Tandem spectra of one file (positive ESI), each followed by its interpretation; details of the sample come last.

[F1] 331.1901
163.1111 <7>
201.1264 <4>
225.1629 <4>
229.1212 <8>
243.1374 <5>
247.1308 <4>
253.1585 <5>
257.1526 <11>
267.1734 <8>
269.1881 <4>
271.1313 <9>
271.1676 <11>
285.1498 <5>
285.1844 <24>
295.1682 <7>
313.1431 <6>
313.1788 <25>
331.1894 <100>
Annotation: Ion formula C20H27O4+; adduct and structure open. RT 7.7 min.
Peak assignments: m/z 163.1111 C11H15O+; m/z 201.1264 C14H17O+; m/z 225.1629 C17H21+; m/z 229.1212 C15H17O2+; m/z 243.1374 C16H19O2+ (loss of C4H8O2); m/z 253.1585 C18H21O+ (loss of C2H6O3); m/z 257.1526 C17H21O2+ (loss of C3H6O2); m/z 267.1734 C19H23O+ (loss of CH2O2 + H2O); m/z 269.1881 C19H25O+ (loss of CH2O3); m/z 271.1313 C17H19O3+ (loss of C3H8O); m/z 271.1676 C18H23O2+ (loss of C2H4O2); m/z 285.1844 C19H25O2+ (loss of CH2O2); m/z 295.1682 C20H23O2+ (loss of 2 H2O); m/z 313.1788 C20H25O3+ (loss of H2O); m/z 331.1894 C20H27O4+ precursor

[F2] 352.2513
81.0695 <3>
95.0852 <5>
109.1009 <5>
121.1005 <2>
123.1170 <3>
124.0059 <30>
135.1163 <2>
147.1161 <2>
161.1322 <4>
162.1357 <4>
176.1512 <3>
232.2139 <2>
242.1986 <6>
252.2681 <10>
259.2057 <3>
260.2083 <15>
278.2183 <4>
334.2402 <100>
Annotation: Ion C17H38NO4S+, likely [M+H]+ of C17H37NO4S; structure open. RT 8.7 min.
Peak assignments: m/z 95.0852 C7H11+; m/z 109.1009 C8H13+; m/z 124.0059 C2H6NO3S+; m/z 252.2681 C17H34N+ (loss of H4O4S); m/z 334.2402 C17H36NO3S+ (loss of H2O)
Chance of each structure for C17H37NO4S [M+H]+: Capnine, CC(C)CCCCCCCCCCCC(O)C(N)CS(=O)(=O)O, p=0.09; CCCCCCCCCCCCCCC(O)C(N)CS(=O)(=O)O (in silico), p=0.03; something else, p=0.88

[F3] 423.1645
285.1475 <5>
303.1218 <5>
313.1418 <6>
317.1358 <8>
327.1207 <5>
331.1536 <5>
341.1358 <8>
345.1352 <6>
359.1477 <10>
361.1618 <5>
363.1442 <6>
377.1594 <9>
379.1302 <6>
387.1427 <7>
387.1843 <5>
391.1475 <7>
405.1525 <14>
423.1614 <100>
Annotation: Ion C21H27O9+, likely [M+H]+ of C21H26O9; structure open. RT 4.6 min.
Peak assignments: m/z 285.1475 C18H21O3+; m/z 303.1218 C17H19O5+; m/z 313.1418 C19H21O4+; m/z 327.1207 C19H19O5+ (loss of C2H8O4); m/z 331.1536 C19H23O5+ (loss of C2H4O4); m/z 341.1358 C20H21O5+ (loss of CH6O4); m/z 359.1477 C20H23O6+ (loss of CH2O2 + H2O); m/z 361.1618 C20H25O6+ (loss of CH2O3); m/z 377.1594 C20H25O7+ (loss of CH2O2); m/z 387.1427 C21H23O7+ (loss of 2 H2O); m/z 405.1525 C21H25O8+ (loss of H2O); m/z 423.1614 C21H27O9+ precursor
Chance of each structure for C21H26O9 [M+H]+: COC1C(=O)OC2OC34C(=O)OC5CC(C(C)(C)C)C21C53CC1OC(=O)C(C)C14O, p=0.13; CC1C(=O)OC2C(O)C34C5CC(C(C)(C)C)C36C(OC(=O)C6C)OC4(C(=O)O5)C12O, p=0.06; something else, p=0.81

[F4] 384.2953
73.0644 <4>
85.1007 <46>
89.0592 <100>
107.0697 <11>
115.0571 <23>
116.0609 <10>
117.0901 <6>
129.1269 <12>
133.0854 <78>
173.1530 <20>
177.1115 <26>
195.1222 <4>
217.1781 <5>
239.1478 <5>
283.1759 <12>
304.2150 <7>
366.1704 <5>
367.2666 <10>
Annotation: Ion C18H42NO7+, likely [M+NH4]+ of C18H38O7; structure open. RT 7.2 min.
Peak assignments: m/z 73.0644 C4H9O+; m/z 85.1007 C6H13+; m/z 89.0592 C4H9O2+; m/z 107.0697 C4H11O3+; m/z 117.0901 C6H13O2+; m/z 129.1269 C8H17O+; m/z 133.0854 C6H13O3+; m/z 173.1530 C10H21O2+; m/z 177.1115 C8H17O4+; m/z 195.1222 C8H19O5+; m/z 239.1478 C10H23O6+; m/z 367.2666 C18H39O7+ (loss of NH3)
Chance of each structure for C18H38O7 [M+NH4]+: CCCCCCOCCOCCOCCOCCOCCOCCO, p=0.16; CCC(C)CCOCCOCCOCCOCCOCCOCCO, p=0.10; CC(C)CCCOCCOCCOCCOCCOCCOCCO (in silico), p=0.04; something else, p=0.70

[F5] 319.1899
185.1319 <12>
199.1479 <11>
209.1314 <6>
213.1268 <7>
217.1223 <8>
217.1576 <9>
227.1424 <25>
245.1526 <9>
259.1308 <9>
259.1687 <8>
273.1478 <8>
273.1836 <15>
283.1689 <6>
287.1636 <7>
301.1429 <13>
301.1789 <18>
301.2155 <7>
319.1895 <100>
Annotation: Ion formula C19H27O4+; adduct and structure open. RT 8.2 min.
Peak assignments: m/z 185.1319 C14H17+; m/z 199.1479 C15H19+; m/z 209.1314 C16H17+; m/z 213.1268 C15H17O+; m/z 217.1223 C14H17O2+; m/z 217.1576 C15H21O+; m/z 227.1424 C16H19O+ (loss of C3H8O3); m/z 245.1526 C16H21O2+ (loss of C3H6O2); m/z 259.1687 C17H23O2+ (loss of C2H4O2); m/z 273.1478 C17H21O3+ (loss of C2H6O); m/z 273.1836 C18H25O2+ (loss of CH2O2); m/z 283.1689 C19H23O2+ (loss of 2 H2O); m/z 287.1636 C18H23O3+ (loss of CH4O); m/z 301.1789 C19H25O3+ (loss of H2O); m/z 319.1895 C19H27O4+ precursor

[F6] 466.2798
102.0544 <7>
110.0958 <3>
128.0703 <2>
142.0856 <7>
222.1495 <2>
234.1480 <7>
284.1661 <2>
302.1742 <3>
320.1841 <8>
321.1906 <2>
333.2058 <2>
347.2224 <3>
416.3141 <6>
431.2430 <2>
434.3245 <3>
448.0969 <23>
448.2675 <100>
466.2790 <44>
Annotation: Tentative composition C25H40NO7+. RT 6.6 min.
Peak assignments: m/z 102.0544 C4H8NO2+; m/z 142.0856 C7H12NO2+; m/z 234.1480 C14H20NO2+; m/z 320.1841 C18H26NO4+; m/z 448.2675 C25H38NO6+ (loss of H2O); m/z 466.2790 C25H40NO7+ precursor

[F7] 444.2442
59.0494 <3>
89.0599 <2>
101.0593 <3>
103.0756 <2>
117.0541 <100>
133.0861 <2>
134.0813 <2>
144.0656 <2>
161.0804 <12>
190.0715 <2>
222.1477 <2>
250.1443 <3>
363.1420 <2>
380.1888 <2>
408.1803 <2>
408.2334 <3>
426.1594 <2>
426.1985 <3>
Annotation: Ion C18H38NO11+, likely [M+NH4]+ of C18H34O11; structure open. Class: Carboxylic acids and derivatives. RT 4.8 min.
Peak assignments: m/z 117.0541 C5H9O3+; m/z 161.0804 C7H13O4+
Chance of each structure for C18H34O11 [M+NH4]+: COC(=O)COCCOCCOCCOCCOCCOCCOCC(=O)OC, p=0.46; O=C(O)CCOCCOCCOCCOCCOCCOCCOCCC(=O)O, p=0.05; something else, p=0.49

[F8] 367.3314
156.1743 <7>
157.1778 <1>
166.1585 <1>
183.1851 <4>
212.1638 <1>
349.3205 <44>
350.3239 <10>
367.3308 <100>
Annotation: Ion C22H43N2O2+, likely [M+H]+ of C22H42N2O2; structure open. RT 8.4 min.
Peak assignments: m/z 156.1743 C10H22N+; m/z 183.1851 C11H23N2+; m/z 349.3205 C22H41N2O+ (loss of H2O); m/z 367.3308 C22H43N2O2+ precursor
Chance of each structure for C22H42N2O2 [M+H]+: 1,13-diazacyclotetracosane-2,14-dione, O=C1CCCCCCCCCCNC(=O)CCCCCCCCCCN1, p=0.19; O=C1CCCCCCCCCCC(=O)NCCCCCCCCCCN1 (in silico), p=0.06; something else, p=0.75

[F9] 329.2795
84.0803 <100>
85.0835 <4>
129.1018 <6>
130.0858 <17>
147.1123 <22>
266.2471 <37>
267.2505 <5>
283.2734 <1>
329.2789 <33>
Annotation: Level 2: Lauroyl Lysine | C18H36N2O3 | [M+H]+ | CCCCCCCCCCCC(=O)NCCCCC(N)C(=O)O The spectrum does not place double bonds or branches. RT 7.3 min.
Peak assignments: m/z 84.0803 C5H10N+; m/z 129.1018 C6H13N2O+; m/z 130.0858 C6H12NO2+; m/z 147.1123 C6H15N2O2+; m/z 266.2471 C17H32NO+ (loss of CH5NO2); m/z 329.2789 C18H37N2O3+ precursor

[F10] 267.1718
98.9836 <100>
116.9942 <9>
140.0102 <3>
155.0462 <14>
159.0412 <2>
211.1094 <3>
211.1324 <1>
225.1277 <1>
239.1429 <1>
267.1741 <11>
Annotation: Tributyl phosphate, CCCCOP(=O)(OCCCC)OCCCC; C12H27O4P, [M+H]+. No standard was run. Class: Organic phosphoric acids and derivatives. RT 9.3 min.
Peak assignments: m/z 98.9836 H4O4P+; m/z 155.0462 C4H12O4P+; m/z 267.1741 C12H28O4P+ precursor
Chance of each structure for C12H27O4P [M+H]+: Tributyl phosphate, CCCCOP(=O)(OCCCC)OCCCC, p=0.90; something else, p=0.10

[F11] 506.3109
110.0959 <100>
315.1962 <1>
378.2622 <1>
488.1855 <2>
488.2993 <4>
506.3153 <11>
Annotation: Tentative composition C28H44NO7+. RT 5.5 min.
Peak assignments: m/z 110.0959 C7H12N+; m/z 506.3153 C28H44NO7+ precursor
Chance of each structure for C28H43NO7 [M+H]+: CC(=O)OC(C)C=CC(=O)NC1CC(C)C(CC=C(C)C=CC2OC(C)(C)CC3(CO3)C2O)OC1C, p=0.13; something else, p=0.87

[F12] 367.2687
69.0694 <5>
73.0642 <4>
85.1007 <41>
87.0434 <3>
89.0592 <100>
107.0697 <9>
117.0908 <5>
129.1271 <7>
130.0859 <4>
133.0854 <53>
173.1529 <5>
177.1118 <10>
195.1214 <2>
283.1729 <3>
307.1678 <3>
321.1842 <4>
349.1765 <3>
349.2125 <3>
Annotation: Ion C18H39O7+, likely [M+H]+ of C18H38O7; structure open. Class: Organooxygen compounds. RT 7.2 min.
Peak assignments: m/z 69.0694 C5H9+; m/z 85.1007 C6H13+; m/z 89.0592 C4H9O2+; m/z 107.0697 C4H11O3+; m/z 117.0908 C6H13O2+; m/z 129.1271 C8H17O+; m/z 133.0854 C6H13O3+; m/z 173.1529 C10H21O2+; m/z 177.1118 C8H17O4+
Chance of each structure for C18H38O7 [M+H]+: CCC(C)CCOCCOCCOCCOCCOCCOCCO, p=0.09; CCCCCCOCCOCCOCCOCCOCCOCCO, p=0.08; something else, p=0.83

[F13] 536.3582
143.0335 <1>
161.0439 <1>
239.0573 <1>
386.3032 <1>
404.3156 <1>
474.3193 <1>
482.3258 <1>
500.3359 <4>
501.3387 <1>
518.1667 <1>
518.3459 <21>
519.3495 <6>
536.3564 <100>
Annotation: Tentative composition C30H50NO7+. RT 5.7 min.
Peak assignments: m/z 143.0335 C6H7O4+; m/z 161.0439 C6H9O5+; m/z 474.3193 C28H44NO5+ (loss of C2H6O2); m/z 482.3258 C30H44NO4+ (loss of 3 H2O); m/z 500.3359 C30H46NO5+ (loss of 2 H2O); m/z 518.3459 C30H48NO6+ (loss of H2O); m/z 536.3564 C30H50NO7+ precursor

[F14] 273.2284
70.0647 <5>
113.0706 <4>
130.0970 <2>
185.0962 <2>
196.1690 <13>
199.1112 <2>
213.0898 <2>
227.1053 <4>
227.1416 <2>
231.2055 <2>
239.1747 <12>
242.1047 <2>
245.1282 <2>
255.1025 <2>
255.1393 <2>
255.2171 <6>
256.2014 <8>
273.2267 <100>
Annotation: Ion formula C13H29N4O2+; adduct and structure open. RT 4.2 min.
Peak assignments: m/z 70.0647 C4H8N+; m/z 113.0706 C5H9N2O+; m/z 130.0970 C5H12N3O+; m/z 196.1690 C12H22NO+ (loss of CH7N3O); m/z 231.2055 C12H27N2O2+ (loss of CH2N2); m/z 255.2171 C13H27N4O+ (loss of H2O); m/z 256.2014 C13H26N3O2+ (loss of NH3); m/z 273.2267 C13H29N4O2+ precursor
Chance of each structure for C13H28N4O2 [M+H]+: CCCCCCCNC(CCCNC(=N)N)C(=O)O, p=0.33; CCCCCC(C)NC(CCCNC(=N)N)C(=O)O, p=0.11; something else, p=0.56

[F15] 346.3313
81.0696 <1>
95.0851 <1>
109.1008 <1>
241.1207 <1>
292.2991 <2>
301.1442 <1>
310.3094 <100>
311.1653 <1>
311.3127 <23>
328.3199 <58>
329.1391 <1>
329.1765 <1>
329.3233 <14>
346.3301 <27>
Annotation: Ion C20H44NO3+, likely [M+H]+ of C20H43NO3; structure open. RT 5.2 min.
Peak assignments: m/z 310.3094 C20H40NO+ (loss of 2 H2O); m/z 328.3199 C20H42NO2+ (loss of H2O); m/z 346.3301 C20H44NO3+ precursor

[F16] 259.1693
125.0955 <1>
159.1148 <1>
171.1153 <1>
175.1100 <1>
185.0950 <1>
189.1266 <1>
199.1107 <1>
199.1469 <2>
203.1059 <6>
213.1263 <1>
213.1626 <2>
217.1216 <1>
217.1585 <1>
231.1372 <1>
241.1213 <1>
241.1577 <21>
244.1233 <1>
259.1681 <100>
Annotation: Ion formula C17H23O2+; adduct and structure open. RT 9.5 min.
Peak assignments: m/z 125.0955 C8H13O+; m/z 171.1153 C13H15+ (loss of C4H8O2); m/z 185.0950 C13H13O+ (loss of C4H10O); m/z 189.1266 C13H17O+ (loss of C4H6O); m/z 199.1107 C14H15O+ (loss of C3H8O); m/z 199.1469 C15H19+ (loss of C2H4O2); m/z 203.1059 C13H15O2+ (loss of C4H8); m/z 213.1263 C15H17O+ (loss of C2H6O); m/z 213.1626 C16H21+ (loss of CH2O2); m/z 217.1216 C14H17O2+ (loss of C3H6); m/z 217.1585 C15H21O+ (loss of C2H2O); m/z 231.1372 C15H19O2+ (loss of C2H4); m/z 241.1577 C17H21O+ (loss of H2O); m/z 259.1681 C17H23O2+ precursor

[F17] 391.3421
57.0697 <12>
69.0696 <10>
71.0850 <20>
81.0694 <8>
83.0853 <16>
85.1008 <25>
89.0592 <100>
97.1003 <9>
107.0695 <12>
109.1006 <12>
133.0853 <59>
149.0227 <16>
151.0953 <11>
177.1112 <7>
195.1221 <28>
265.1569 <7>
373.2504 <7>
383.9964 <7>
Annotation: Ion C22H47O5+, likely [M+H]+ of C22H46O5; structure open. RT 10.7 min.
Peak assignments: m/z 57.0697 C4H9+; m/z 69.0696 C5H9+; m/z 71.0850 C5H11+; m/z 81.0694 C6H9+; m/z 83.0853 C6H11+; m/z 85.1008 C6H13+; m/z 97.1003 C7H13+; m/z 107.0695 C4H11O3+; m/z 109.1006 C8H13+; m/z 151.0953 C6H15O4+; m/z 195.1221 C8H19O5+
Chance of each structure for C22H46O5 [M+H]+: 2-[2-[2-(2-tetradecoxyethoxy)ethoxy]ethoxy]ethanol, CCCCCCCCCCCCCCOCCOCCOCCOCCO, p=0.37; something else, p=0.63

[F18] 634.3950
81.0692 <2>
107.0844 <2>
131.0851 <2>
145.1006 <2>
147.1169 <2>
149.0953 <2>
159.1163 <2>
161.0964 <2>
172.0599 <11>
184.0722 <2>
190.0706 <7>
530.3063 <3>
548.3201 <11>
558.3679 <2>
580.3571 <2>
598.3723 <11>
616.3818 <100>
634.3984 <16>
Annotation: Tentative composition C35H56NO9+. RT 6.2 min.
Peak assignments: m/z 172.0599 C7H10NO4+; m/z 190.0706 C7H12NO5+; m/z 548.3201 C30H46NO8+ (loss of C5H10O); m/z 598.3723 C35H52NO7+ (loss of 2 H2O); m/z 616.3818 C35H54NO8+ (loss of H2O); m/z 634.3984 C35H56NO9+ precursor

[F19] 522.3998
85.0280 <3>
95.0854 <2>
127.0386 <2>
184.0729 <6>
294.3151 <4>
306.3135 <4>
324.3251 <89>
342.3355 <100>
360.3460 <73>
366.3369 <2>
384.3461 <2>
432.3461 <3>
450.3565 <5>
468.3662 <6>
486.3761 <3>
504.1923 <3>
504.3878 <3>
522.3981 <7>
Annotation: Ion formula C27H56NO8+; adduct and structure open. RT 5.0 min.
Peak assignments: m/z 294.3151 C20H40N+; m/z 324.3251 C21H42NO+; m/z 342.3355 C21H44NO2+; m/z 360.3460 C21H46NO3+; m/z 450.3565 C27H48NO4+ (loss of H8O4); m/z 468.3662 C27H50NO5+ (loss of 3 H2O); m/z 522.3981 C27H56NO8+ precursor

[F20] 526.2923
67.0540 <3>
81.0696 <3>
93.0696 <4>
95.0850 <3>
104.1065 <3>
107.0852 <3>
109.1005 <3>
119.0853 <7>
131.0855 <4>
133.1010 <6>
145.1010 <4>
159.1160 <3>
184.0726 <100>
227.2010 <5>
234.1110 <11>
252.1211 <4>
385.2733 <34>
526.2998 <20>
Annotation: Ion formula C27H45NO7P+; adduct and structure open. RT 8.9 min.
Peak assignments: m/z 119.0853 C9H11+; m/z 133.1010 C10H13+; m/z 145.1010 C11H13+; m/z 184.0726 C5H15NO4P+; m/z 234.1110 C13H16NO3+; m/z 252.1211 C13H18NO4+; m/z 385.2733 C25H37O3+

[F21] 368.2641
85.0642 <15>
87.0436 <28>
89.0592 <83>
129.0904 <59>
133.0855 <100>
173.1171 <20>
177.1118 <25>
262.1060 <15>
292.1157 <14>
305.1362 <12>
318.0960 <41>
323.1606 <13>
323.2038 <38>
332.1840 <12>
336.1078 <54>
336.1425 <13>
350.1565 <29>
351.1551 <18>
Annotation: Ion C17H38NO7+, likely [M+NH4]+ of C17H34O7; structure open. RT 4.4 min.
Peak assignments: m/z 85.0642 C5H9O+; m/z 87.0436 C4H7O2+; m/z 89.0592 C4H9O2+; m/z 129.0904 C7H13O2+; m/z 133.0855 C6H13O3+; m/z 173.1171 C9H17O3+; m/z 177.1118 C8H17O4+

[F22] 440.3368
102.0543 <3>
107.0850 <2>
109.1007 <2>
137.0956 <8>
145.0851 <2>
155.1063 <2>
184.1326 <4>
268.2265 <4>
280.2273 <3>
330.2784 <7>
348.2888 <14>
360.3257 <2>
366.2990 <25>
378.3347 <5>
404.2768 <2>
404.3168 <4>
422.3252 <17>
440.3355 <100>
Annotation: Ion formula C25H46NO5+; adduct and structure open. RT 7.0 min.
Peak assignments: m/z 102.0543 C4H8NO2+; m/z 107.0850 C8H11+; m/z 109.1007 C8H13+; m/z 137.0956 C9H13O+; m/z 145.0851 C7H13O3+; m/z 155.1063 C9H15O2+; m/z 184.1326 C10H18NO2+; m/z 268.2265 C16H30NO2+; m/z 330.2784 C22H36NO+; m/z 348.2888 C22H38NO2+ (loss of C3H8O3); m/z 360.3257 C24H42NO+ (loss of CH4O4); m/z 366.2990 C22H40NO3+ (loss of C3H6O2); m/z 378.3347 C24H44NO2+ (loss of CH2O3); m/z 422.3252 C25H44NO4+ (loss of H2O); m/z 440.3355 C25H46NO5+ precursor

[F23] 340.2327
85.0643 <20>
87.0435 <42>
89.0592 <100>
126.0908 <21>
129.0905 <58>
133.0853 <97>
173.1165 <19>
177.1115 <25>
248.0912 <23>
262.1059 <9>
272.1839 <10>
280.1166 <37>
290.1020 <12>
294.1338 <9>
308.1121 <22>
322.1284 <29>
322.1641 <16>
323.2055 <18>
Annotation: Ion formula C15H34NO7+; adduct and structure open. RT 4.4 min.
Peak assignments: m/z 85.0643 C5H9O+; m/z 87.0435 C4H7O2+; m/z 89.0592 C4H9O2+; m/z 129.0905 C7H13O2+; m/z 133.0853 C6H13O3+; m/z 173.1165 C9H17O3+; m/z 177.1115 C8H17O4+; m/z 272.1839 C14H26NO4+ (loss of CH8O3); m/z 323.2055 C15H31O7+ (loss of NH3)

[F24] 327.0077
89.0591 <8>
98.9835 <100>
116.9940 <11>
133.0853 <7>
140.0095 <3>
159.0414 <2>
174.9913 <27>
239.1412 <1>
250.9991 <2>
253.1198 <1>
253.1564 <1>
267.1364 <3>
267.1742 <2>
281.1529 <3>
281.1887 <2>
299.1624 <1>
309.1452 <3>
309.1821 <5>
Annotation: Ion formula C9H19Cl3O4P+; adduct and structure open. Class: Organic phosphoric acids and derivatives. RT 8.2 min.
Chance of each structure for C9H18Cl3O4P [M+H]+: Tris(1-chloro-2-propyl)phosphate, CC(CCl)OP(=O)(OC(C)CCl)OC(C)CCl, p=0.28; bis(1-chloropropan-2-yl) 2-chloropropyl phosphate, CC(Cl)COP(=O)(OC(C)CCl)OC(C)CCl, p=0.05; Tris(2-chloropropyl) phosphate, CC(Cl)COP(=O)(OCC(C)Cl)OCC(C)Cl, p=0.04; something else, p=0.63

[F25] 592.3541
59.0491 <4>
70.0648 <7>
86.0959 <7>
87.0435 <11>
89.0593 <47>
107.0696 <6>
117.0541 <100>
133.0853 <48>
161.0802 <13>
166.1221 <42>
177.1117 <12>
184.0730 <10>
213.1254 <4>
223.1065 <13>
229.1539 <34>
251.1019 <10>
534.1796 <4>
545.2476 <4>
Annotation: Ion formula C25H54NO14+; adduct and structure open. RT 4.7 min.
Peak assignments: m/z 59.0491 C3H7O+; m/z 87.0435 C4H7O2+; m/z 89.0593 C4H9O2+; m/z 107.0696 C4H11O3+; m/z 117.0541 C5H9O3+; m/z 133.0853 C6H13O3+; m/z 161.0802 C7H13O4+; m/z 166.1221 C10H16NO+; m/z 177.1117 C8H17O4+

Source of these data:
Source given for the study: environmental samples
Instrument: LTQ Orbitrap Elite
Study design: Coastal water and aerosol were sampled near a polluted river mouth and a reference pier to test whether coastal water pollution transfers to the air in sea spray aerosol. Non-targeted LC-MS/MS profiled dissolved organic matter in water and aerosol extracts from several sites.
Run details: extract: PPL solid-phase extraction; latitude and longitude as deposited: 32.54 N, 117.13 W; setting: surf zone; method: LC-MS/MS positive mode, LTQ Orbitrap Elite; site: Border Field; material: seawater or river water
Title: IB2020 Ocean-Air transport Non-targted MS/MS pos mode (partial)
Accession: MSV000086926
